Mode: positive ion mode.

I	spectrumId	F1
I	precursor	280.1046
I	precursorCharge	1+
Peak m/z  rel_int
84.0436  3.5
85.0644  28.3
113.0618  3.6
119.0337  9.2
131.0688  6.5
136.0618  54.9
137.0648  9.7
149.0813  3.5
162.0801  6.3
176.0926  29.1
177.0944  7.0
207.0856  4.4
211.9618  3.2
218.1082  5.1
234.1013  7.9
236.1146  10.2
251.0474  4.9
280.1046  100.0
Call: Composition C11H14N5O4+; not identified further. (p = 0.98). Observed at 50 s.
Assigned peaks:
- m/z 85.0644 C5H9O+
- m/z 119.0337 C4H7O4+
- m/z 136.0618 C5H6N5+
- m/z 236.1146 C10H14N5O2+
- m/z 280.1046 C11H14N5O4+ (precursor)
Possible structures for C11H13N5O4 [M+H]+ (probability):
- decoyinine, C=C1OC(CO)(n2cnc3c(N)ncnc32)C(O)C1O: 26%
- Nc1ncnc2c1ncn2C12COCC(O1)C(O)C2O: 3%
- other: 71%

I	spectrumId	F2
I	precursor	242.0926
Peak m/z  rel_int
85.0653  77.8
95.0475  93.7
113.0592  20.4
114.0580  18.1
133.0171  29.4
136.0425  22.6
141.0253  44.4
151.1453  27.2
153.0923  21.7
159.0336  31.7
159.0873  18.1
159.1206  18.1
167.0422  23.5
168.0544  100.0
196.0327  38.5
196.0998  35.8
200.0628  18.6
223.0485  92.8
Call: Unassigned. Observed at 50 s.

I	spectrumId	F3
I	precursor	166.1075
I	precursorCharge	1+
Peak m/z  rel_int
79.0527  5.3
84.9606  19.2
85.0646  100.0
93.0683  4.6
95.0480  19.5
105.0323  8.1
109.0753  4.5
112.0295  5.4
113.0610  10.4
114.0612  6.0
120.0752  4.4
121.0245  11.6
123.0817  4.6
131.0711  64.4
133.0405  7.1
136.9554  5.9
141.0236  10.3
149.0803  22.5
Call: Composition C6H16NO4+; not identified further. (p = 0.97). Observed at 52 s.
Assigned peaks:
- m/z 85.0646 C5H9O+
- m/z 131.0711 C6H11O3+
- m/z 149.0803 C6H13O4+

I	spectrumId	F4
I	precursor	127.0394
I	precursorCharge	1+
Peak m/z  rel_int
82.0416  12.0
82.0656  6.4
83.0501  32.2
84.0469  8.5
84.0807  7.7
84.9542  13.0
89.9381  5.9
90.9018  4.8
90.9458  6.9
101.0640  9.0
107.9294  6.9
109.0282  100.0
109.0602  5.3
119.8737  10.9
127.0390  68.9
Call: Composition C6H7O3+; not identified further. (p = 0.99). Observed at 55 s.
Assigned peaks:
- m/z 83.0501 C5H7O+
- m/z 109.0282 C6H5O2+
- m/z 127.0390 C6H7O3+ (precursor)

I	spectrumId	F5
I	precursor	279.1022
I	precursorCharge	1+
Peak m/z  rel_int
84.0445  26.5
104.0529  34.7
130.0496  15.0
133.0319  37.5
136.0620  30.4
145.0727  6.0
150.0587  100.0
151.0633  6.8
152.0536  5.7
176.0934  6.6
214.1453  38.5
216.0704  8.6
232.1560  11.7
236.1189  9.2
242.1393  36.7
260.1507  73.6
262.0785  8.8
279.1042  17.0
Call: gamma-Glutamylmethionine, CSCCC(NC(=O)CCC(N)C(=O)O)C(=O)O or a close isomer (C10H18N2O5S, [M+H]+). Likely class: Carboxylic acids and derivatives. (p = 0.90). Observed at 66 s.
Assigned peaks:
- m/z 84.0445 C4H6NO+
- m/z 104.0529 C4H10NS+
- m/z 130.0496 C5H8NO3+
- m/z 133.0319 C5H9O2S+
- m/z 150.0587 C5H12NO2S+
- m/z 152.0536 C8H10NS+
- m/z 279.1042 C10H19N2O5S+ (precursor)
Possible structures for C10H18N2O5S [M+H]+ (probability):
- gamma-Glutamylmethionine, CSCCC(NC(=O)CCC(N)C(=O)O)C(=O)O: 44%
- other: 56%

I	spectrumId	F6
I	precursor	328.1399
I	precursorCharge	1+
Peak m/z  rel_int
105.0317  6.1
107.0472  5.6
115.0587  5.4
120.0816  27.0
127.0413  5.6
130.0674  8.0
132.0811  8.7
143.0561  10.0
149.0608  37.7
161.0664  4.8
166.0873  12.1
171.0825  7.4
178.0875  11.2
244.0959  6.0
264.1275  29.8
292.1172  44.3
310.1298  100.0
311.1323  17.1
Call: Likely formula C15H21NO7 ([M+H]+, ion C15H22NO7+). Likely class: Carboxylic acids and derivatives. (p = 0.97). Observed at 78 s.
Assigned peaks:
- m/z 120.0816 C8H10N+
- m/z 132.0811 C9H10N+
- m/z 149.0608 C9H9O2+
- m/z 166.0873 C9H12NO2+
- m/z 178.0875 C10H12NO2+
- m/z 292.1172 C15H18NO5+
- m/z 310.1298 C15H20NO6+
Possible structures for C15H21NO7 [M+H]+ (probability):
- O=CC(NC(Cc1ccccc1)C(=O)O)C(O)C(O)C(O)CO: 43%
- other: 57%

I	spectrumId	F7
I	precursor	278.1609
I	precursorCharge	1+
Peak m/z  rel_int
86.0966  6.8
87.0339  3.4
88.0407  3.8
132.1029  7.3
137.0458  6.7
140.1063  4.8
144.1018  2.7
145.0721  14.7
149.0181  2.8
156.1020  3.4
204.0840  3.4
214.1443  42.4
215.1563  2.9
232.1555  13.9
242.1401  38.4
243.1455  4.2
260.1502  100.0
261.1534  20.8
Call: Likely formula C12H23NO6 ([M+H]+, ion C12H24NO6+). (p = 0.97). Observed at 109 s.
Assigned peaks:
- m/z 86.0966 C5H12N+
- m/z 132.1029 C6H14NO2+
- m/z 140.1063 C8H14NO+
- m/z 214.1443 C11H20NO3+
- m/z 232.1555 C11H22NO4+
- m/z 242.1401 C12H20NO4+
- m/z 260.1502 C12H22NO5+

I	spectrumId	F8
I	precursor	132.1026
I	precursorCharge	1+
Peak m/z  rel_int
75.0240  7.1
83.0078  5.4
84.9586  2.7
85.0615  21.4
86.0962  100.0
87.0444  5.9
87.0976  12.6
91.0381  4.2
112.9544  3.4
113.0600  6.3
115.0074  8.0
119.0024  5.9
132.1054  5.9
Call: Likely formula C6H13NO2 ([M+H]+, ion C6H14NO2+). Likely class: Carboxylic acids and derivatives. (p = 0.94). Observed at 115 s.
Assigned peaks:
- m/z 86.0962 C5H12N+
- m/z 87.0444 C4H7O2+

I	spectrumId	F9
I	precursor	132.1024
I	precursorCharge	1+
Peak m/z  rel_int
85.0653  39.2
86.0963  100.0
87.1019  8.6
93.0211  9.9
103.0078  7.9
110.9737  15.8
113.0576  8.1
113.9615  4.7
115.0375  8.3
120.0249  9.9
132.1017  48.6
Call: Likely formula C6H13NO2 ([M+H]+, ion C6H14NO2+). Likely class: Carboxylic acids and derivatives. (p = 0.98). Observed at 118 s.
Assigned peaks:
- m/z 85.0653 C5H9O+
- m/z 86.0963 C5H12N+
- m/z 132.1017 C6H14NO2+ (precursor)
Possible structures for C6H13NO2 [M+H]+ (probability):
- Leucine, CC(C)CC(N)C(=O)O: 21%
- Isoleucine, CCC(C)C(N)C(=O)O: 7%
- other: 72%

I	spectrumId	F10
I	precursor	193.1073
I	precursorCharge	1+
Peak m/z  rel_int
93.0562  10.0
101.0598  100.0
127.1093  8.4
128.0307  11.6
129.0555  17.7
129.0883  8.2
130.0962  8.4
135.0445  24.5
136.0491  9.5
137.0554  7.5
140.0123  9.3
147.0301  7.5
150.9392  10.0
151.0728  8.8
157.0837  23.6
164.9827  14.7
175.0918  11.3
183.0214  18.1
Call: Composition C8H17O5+; not identified further. (p = 0.92). Observed at 144 s.
Assigned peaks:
- m/z 101.0598 C5H9O2+
- m/z 129.0555 C6H9O3+

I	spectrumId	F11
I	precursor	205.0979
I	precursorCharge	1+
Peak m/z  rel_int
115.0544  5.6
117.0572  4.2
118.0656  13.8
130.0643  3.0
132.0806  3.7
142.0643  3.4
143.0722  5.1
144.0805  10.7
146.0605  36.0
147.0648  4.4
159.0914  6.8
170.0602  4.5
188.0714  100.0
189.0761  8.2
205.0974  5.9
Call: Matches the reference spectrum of Tryptophan. Formula C11H12N2O2, ion [M+H]+, structure [nH]1cc(CC(N)C(=O)O)c2ccccc12. Alternative with the same formula: O=C(O)CNCc1c[nH]c2ccccc12. Observed at 147 s.
Assigned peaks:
- m/z 115.0544 C9H7+
- m/z 118.0656 C8H8N+
- m/z 132.0806 C9H10N+
- m/z 144.0805 C10H10N+
- m/z 146.0605 C9H8NO+
- m/z 159.0914 C10H11N2+
- m/z 170.0602 C11H8NO+
- m/z 188.0714 C11H10NO2+
- m/z 205.0974 C11H13N2O2+ (precursor)

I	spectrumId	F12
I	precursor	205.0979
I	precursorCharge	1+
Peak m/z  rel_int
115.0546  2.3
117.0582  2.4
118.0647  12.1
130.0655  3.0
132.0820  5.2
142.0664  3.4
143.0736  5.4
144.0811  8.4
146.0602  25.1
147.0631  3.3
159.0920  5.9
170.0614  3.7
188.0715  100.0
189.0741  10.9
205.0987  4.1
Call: Tryptophan, C11H12N2O2, [M+H]+, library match (level 2). SMILES NC(Cc1c[nH]c2ccccc12)C(=O)O Could also be O=C(O)CNCc1c[nH]c2ccccc12. Observed at 149 s.
Assigned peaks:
- m/z 115.0546 C9H7+
- m/z 118.0647 C8H8N+
- m/z 130.0655 C9H8N+
- m/z 132.0820 C9H10N+
- m/z 142.0664 C10H8N+
- m/z 144.0811 C10H10N+
- m/z 146.0602 C9H8NO+
- m/z 159.0920 C10H11N2+
- m/z 188.0715 C11H10NO2+
- m/z 205.0987 C11H13N2O2+ (precursor)

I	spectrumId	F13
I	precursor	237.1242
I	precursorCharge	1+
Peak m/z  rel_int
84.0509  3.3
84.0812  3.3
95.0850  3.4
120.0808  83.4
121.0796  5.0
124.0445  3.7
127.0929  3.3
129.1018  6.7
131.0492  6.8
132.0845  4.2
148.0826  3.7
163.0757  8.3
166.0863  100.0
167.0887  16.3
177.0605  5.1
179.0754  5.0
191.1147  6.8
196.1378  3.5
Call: Likely formula C12H16N2O3 ([M+H]+, ion C12H17N2O3+). (p = 0.94). Observed at 150 s.
Assigned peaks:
- m/z 120.0808 C8H10N+
- m/z 129.1018 C6H13N2O+
- m/z 131.0492 C9H7O+
- m/z 163.0757 C10H11O2+
- m/z 166.0863 C9H12NO2+
Possible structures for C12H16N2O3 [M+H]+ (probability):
- Ala-phe, CC(N)C(=O)NC(Cc1ccccc1)C(=O)O: 29%
- other: 71%

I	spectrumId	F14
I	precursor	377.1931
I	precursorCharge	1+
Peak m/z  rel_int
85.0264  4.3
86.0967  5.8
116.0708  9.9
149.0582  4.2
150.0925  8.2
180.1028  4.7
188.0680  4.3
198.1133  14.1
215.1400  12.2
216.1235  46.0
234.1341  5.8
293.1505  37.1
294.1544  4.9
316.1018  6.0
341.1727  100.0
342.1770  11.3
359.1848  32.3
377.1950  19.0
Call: Likely formula C16H28N2O8 ([M+H]+, ion C16H29N2O8+). Likely class: Carboxylic acids and derivatives. (p = 0.95). Observed at 152 s.
Assigned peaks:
- m/z 86.0967 C5H12N+
- m/z 116.0708 C5H10NO2+
- m/z 150.0925 C9H12NO+
- m/z 180.1028 C10H14NO2+
- m/z 198.1133 C10H16NO3+
- m/z 215.1400 C10H19N2O3+
- m/z 216.1235 C10H18NO4+
- m/z 234.1341 C10H20NO5+
- m/z 293.1505 C15H21N2O4+
- m/z 341.1727 C16H25N2O6+
- m/z 377.1950 C16H29N2O8+ (precursor)
Possible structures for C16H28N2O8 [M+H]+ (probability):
- CC(C)C(NCC(=O)C(O)C(O)C(O)CO)C(=O)N1CCCC1C(=O)O (in silico): 14%
- other: 86%

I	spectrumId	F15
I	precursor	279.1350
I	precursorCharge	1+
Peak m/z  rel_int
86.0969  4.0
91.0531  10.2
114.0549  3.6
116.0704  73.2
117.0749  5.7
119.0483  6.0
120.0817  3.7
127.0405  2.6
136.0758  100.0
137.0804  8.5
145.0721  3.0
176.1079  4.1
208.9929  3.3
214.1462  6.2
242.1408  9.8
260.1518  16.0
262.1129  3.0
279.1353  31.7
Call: Tentative: tyrosyl-proline (C14H18N2O4, [M+H]+), NC(Cc1ccc(O)cc1)C(=O)N1CCCC1C(=O)O, or a close isomer. Belongs to Organic acids and derivatives > Carboxylic acids and derivatives. Observed at 152 s.
Assigned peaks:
- m/z 86.0969 C5H12N+
- m/z 114.0549 C5H8NO2+
- m/z 116.0704 C5H10NO2+
- m/z 120.0817 C8H10N+
- m/z 136.0758 C8H10NO+
- m/z 279.1353 C14H19N2O4+ (precursor)

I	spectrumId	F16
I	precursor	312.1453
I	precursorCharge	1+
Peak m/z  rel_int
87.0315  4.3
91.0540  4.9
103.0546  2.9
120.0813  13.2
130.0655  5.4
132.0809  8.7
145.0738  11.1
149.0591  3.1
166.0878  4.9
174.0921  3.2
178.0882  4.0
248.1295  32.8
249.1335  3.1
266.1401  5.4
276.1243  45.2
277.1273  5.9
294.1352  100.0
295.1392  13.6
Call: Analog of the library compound (O=CC(NC(Cc1ccccc1)C(=O)O)C(O)C(O)C(O)CO); mass difference -15.9949, -O. That gives C15H21NO6 ([M+H]+). The link is tentative. Observed at 154 s.
Assigned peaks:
- m/z 91.0540 C7H7+
- m/z 103.0546 C8H7+
- m/z 120.0813 C8H10N+
- m/z 130.0655 C9H8N+
- m/z 132.0809 C9H10N+
- m/z 149.0591 C9H9O2+
- m/z 174.0921 C11H12NO+
- m/z 248.1295 C14H18NO3+
- m/z 266.1401 C14H20NO4+
- m/z 276.1243 C15H18NO4+
- m/z 294.1352 C15H20NO5+

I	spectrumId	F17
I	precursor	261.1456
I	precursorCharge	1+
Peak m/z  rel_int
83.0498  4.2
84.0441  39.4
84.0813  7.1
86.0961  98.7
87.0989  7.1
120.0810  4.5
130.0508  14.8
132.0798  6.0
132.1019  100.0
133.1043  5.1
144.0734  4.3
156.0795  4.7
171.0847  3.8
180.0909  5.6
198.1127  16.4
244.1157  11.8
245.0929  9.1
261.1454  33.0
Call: Tentative: gamma-Glutamylleucine (C11H20N2O5, [M+H]+), CC(C)CC(NC(=O)CCC(N)C(=O)O)C(=O)O, or a close isomer. Observed at 155 s.
Assigned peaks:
- m/z 84.0441 C4H6NO+
- m/z 86.0961 C5H12N+
- m/z 130.0508 C5H8NO3+
- m/z 132.1019 C6H14NO2+
- m/z 198.1127 C10H16NO3+
- m/z 261.1454 C11H21N2O5+ (precursor)

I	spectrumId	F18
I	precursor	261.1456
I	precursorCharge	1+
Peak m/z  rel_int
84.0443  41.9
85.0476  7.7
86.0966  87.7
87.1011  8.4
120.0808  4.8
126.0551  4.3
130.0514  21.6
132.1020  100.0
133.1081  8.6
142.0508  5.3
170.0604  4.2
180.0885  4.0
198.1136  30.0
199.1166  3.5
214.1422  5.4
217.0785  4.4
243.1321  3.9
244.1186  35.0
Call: Tentative: gamma-Glutamylleucine (C11H20N2O5, [M+H]+), CC(C)CC(NC(=O)CCC(N)C(=O)O)C(=O)O, or a close isomer. Observed at 156 s.
Assigned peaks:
- m/z 84.0443 C4H6NO+
- m/z 86.0966 C5H12N+
- m/z 132.1020 C6H14NO2+
- m/z 142.0508 C6H8NO3+
- m/z 198.1136 C10H16NO3+
- m/z 244.1186 C11H18NO5+

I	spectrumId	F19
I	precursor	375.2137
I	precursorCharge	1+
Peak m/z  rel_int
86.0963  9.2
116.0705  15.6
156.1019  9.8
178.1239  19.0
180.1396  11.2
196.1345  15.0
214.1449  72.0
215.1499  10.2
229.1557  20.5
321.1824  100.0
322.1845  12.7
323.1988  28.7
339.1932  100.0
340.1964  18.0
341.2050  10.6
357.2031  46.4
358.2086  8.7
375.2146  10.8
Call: Composition C17H31N2O7+; not identified further. Possibly formed in the source. (p = 0.96). Observed at 159 s.
Assigned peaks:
- m/z 86.0963 C5H12N+
- m/z 116.0705 C5H10NO2+
- m/z 156.1019 C8H14NO2+
- m/z 178.1239 C11H16NO+
- m/z 180.1396 C11H18NO+
- m/z 196.1345 C11H18NO2+
- m/z 214.1449 C11H20NO3+
- m/z 229.1557 C11H21N2O3+
- m/z 321.1824 C17H25N2O4+
- m/z 339.1932 C17H27N2O5+
- m/z 357.2031 C17H29N2O6+
- m/z 375.2146 C17H31N2O7+ (precursor)

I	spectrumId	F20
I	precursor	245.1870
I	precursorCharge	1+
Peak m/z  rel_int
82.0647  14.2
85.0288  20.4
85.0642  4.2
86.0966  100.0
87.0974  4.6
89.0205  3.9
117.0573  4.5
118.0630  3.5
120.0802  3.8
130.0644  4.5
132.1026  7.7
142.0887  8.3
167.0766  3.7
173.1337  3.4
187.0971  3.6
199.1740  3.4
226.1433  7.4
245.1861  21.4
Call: Likely formula C12H24N2O3 ([M+H]+, ion C12H25N2O3+). Likely class: Carboxylic acids and derivatives. (p = 0.90). Observed at 161 s.
Assigned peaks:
- m/z 82.0647 C5H8N+
- m/z 85.0288 C4H5O2+
- m/z 85.0642 C5H9O+
- m/z 86.0966 C5H12N+
- m/z 130.0644 C9H8N+
- m/z 132.1026 C6H14NO2+
- m/z 245.1861 C12H25N2O3+ (precursor)
Possible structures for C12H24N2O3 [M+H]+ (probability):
- Leucylleucine, CC(C)CC(N)C(=O)NC(CC(C)C)C(=O)O: 26%
- H-Leu-Ile-OH, CCC(C)C(NC(=O)C(N)CC(C)C)C(=O)O: 7%
- other: 67%

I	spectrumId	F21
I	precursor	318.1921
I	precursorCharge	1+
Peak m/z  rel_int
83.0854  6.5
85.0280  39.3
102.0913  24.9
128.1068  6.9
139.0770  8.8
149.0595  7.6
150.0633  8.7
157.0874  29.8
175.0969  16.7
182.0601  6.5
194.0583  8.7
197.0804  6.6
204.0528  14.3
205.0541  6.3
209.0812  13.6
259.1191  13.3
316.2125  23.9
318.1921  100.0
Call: Lipid: CAR 8:1;O2 (C15H27NO6, [M+H]+). Only the carbons, unsaturation and extra oxygens of the chain are known. Observed at 162 s.
Assigned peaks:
- m/z 83.0854 C6H11+
- m/z 85.0280 C4H5O2+
- m/z 102.0913 C5H12NO+
- m/z 128.1068 C7H14NO+
- m/z 149.0595 C9H9O2+
- m/z 175.0969 C8H15O4+
- m/z 259.1191 C12H19O6+
- m/z 318.1921 C15H28NO6+ (precursor)

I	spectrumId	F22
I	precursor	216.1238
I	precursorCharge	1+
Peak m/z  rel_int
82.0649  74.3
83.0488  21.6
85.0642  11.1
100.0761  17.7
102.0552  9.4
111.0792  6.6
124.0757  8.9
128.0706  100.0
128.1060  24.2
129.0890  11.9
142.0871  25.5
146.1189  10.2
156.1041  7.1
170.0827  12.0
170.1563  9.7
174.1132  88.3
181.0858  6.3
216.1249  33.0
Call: Composition C10H18NO4+; not identified further. (p = 0.99). Observed at 167 s.
Assigned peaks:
- m/z 82.0649 C5H8N+
- m/z 83.0488 C5H7O+
- m/z 85.0642 C5H9O+
- m/z 100.0761 C5H10NO+
- m/z 102.0552 C4H8NO2+
- m/z 124.0757 C7H10NO+
- m/z 128.0706 C6H10NO2+
- m/z 142.0871 C7H12NO2+
- m/z 174.1132 C8H16NO3+
- m/z 181.0858 C10H13O3+
- m/z 216.1249 C10H18NO4+ (precursor)

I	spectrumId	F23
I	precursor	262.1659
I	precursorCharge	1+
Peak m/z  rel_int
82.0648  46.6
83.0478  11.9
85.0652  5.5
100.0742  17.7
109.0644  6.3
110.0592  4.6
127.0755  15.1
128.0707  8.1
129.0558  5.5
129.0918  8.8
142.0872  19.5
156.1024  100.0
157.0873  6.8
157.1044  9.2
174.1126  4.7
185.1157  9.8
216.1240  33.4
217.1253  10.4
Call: Likely formula C12H23NO5 ([M+H]+, ion C12H24NO5+). Likely class: Carboxylic acids and derivatives. (p = 0.97). Observed at 168 s.
Assigned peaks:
- m/z 82.0648 C5H8N+
- m/z 85.0652 C5H9O+
- m/z 109.0644 C7H9O+
- m/z 127.0755 C7H11O2+
- m/z 128.0707 C6H10NO2+
- m/z 129.0558 C6H9O3+
- m/z 129.0918 C7H13O2+
- m/z 142.0872 C7H12NO2+
- m/z 156.1024 C8H14NO2+
- m/z 174.1126 C8H16NO3+
- m/z 216.1240 C10H18NO4+

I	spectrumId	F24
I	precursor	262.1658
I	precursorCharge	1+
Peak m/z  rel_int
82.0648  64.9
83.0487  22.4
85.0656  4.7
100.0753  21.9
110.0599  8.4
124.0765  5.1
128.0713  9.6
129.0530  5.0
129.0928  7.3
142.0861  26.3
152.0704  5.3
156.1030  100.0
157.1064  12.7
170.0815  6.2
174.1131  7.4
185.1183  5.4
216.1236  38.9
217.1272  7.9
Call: Likely formula C12H23NO5 ([M+H]+, ion C12H24NO5+). Likely class: Carboxylic acids and derivatives. (p = 0.99). Observed at 170 s.
Assigned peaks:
- m/z 82.0648 C5H8N+
- m/z 83.0487 C5H7O+
- m/z 85.0656 C5H9O+
- m/z 100.0753 C5H10NO+
- m/z 110.0599 C6H8NO+
- m/z 124.0765 C7H10NO+
- m/z 128.0713 C6H10NO2+
- m/z 142.0861 C7H12NO2+
- m/z 156.1030 C8H14NO2+
- m/z 174.1131 C8H16NO3+
- m/z 185.1183 C10H17O3+
- m/z 216.1236 C10H18NO4+

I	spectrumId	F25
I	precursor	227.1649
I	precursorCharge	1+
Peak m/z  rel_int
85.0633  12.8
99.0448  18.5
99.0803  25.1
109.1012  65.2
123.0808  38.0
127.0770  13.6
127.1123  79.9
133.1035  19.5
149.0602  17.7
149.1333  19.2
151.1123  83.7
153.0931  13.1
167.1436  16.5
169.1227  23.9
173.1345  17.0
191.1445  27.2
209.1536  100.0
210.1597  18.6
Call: Composition C13H23O3+; not identified further. (p = 1.00). Observed at 175 s.
Assigned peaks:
- m/z 99.0448 C5H7O2+
- m/z 99.0803 C6H11O+
- m/z 109.1012 C8H13+
- m/z 123.0808 C8H11O+
- m/z 127.1123 C8H15O+
- m/z 149.1333 C11H17+
- m/z 151.1123 C10H15O+
- m/z 167.1436 C11H19O+
- m/z 169.1227 C10H17O2+
- m/z 209.1536 C13H21O2+

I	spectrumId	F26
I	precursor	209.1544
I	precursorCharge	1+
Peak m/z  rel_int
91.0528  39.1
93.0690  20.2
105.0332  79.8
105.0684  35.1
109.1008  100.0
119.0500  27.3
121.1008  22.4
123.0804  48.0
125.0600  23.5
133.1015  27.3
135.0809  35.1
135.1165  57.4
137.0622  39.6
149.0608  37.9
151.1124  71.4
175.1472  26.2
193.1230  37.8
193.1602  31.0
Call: Composition C13H21O2+; not identified further. (p = 0.99). Observed at 176 s.
Assigned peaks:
- m/z 105.0332 C7H5O+
- m/z 109.1008 C8H13+
- m/z 121.1008 C9H13+
- m/z 123.0804 C8H11O+
- m/z 125.0600 C7H9O2+
- m/z 133.1015 C10H13+
- m/z 135.0809 C9H11O+
- m/z 135.1165 C10H15+
- m/z 151.1124 C10H15O+
- m/z 193.1230 C12H17O2+
Possible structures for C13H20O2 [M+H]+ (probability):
- CC(=O)C=CC12OC1(C)CCCC2(C)C: 25%
- Nectriatone C, CC(=O)C=CC1(C)C(C)CCC(=O)C1C: 8%
- other: 67%

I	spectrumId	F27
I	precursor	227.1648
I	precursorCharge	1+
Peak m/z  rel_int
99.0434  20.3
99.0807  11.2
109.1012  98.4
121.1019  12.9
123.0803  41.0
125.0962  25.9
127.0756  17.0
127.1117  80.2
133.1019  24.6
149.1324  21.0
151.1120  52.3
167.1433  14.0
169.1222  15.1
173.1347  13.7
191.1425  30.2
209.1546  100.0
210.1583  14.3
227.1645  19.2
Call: Level 3: related to the [M+H]+ ion of 7-methylidene-10-oxo-4-propan-2-ylundec-5-enoic acid, C=C(C=CC(CCC(=O)O)C(C)C)CCC(C)=O, with -C2H2 (-26.0157 Da). So [M+H]+ of C13H22O3. The link is tentative. Observed at 176 s.
Assigned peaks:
- m/z 99.0434 C5H7O2+
- m/z 109.1012 C8H13+
- m/z 121.1019 C9H13+
- m/z 123.0803 C8H11O+
- m/z 127.0756 C7H11O2+
- m/z 127.1117 C8H15O+
- m/z 133.1019 C10H13+
- m/z 149.1324 C11H17+
- m/z 151.1120 C10H15O+
- m/z 167.1433 C11H19O+
- m/z 169.1222 C10H17O2+
- m/z 191.1425 C13H19O+
- m/z 209.1546 C13H21O2+
- m/z 227.1645 C13H23O3+ (precursor)

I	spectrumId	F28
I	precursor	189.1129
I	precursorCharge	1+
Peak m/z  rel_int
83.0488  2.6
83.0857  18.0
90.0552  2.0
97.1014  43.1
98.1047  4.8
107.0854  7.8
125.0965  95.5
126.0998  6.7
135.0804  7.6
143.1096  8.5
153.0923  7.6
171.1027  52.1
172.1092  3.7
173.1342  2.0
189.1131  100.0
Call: Neutral formula C9H16O4 ([M+H]+); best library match Azelaic acid, SMILES O=C(O)CCCCCCCC(=O)O. Observed at 178 s.
Assigned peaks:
- m/z 83.0857 C6H11+
- m/z 97.1014 C7H13+
- m/z 107.0854 C8H11+
- m/z 125.0965 C8H13O+
- m/z 135.0804 C9H11O+
- m/z 153.0923 C9H13O2+
- m/z 171.1027 C9H15O3+
- m/z 189.1131 C9H17O4+ (precursor)

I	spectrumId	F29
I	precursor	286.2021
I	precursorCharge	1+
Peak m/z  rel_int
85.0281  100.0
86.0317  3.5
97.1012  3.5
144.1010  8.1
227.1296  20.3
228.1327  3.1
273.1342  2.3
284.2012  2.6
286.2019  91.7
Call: CAR 8:1, C15H27NO4, [M+H]+; acylcarnitine by its class-specific fragments. Observed at 179 s.
Assigned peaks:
- m/z 85.0281 C4H5O2+
- m/z 286.2019 C15H28NO4+ (precursor)

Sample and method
Organism or sample type: Homo sapiens
MS platform: maXis
Sample: recent antibiotic use: <1 month; clinical group: rotavirus vaccine non-responder; extract: ethanol extraction; material: stool
Study: CMI - UVA Fecal Metabolomics 10.11.2018
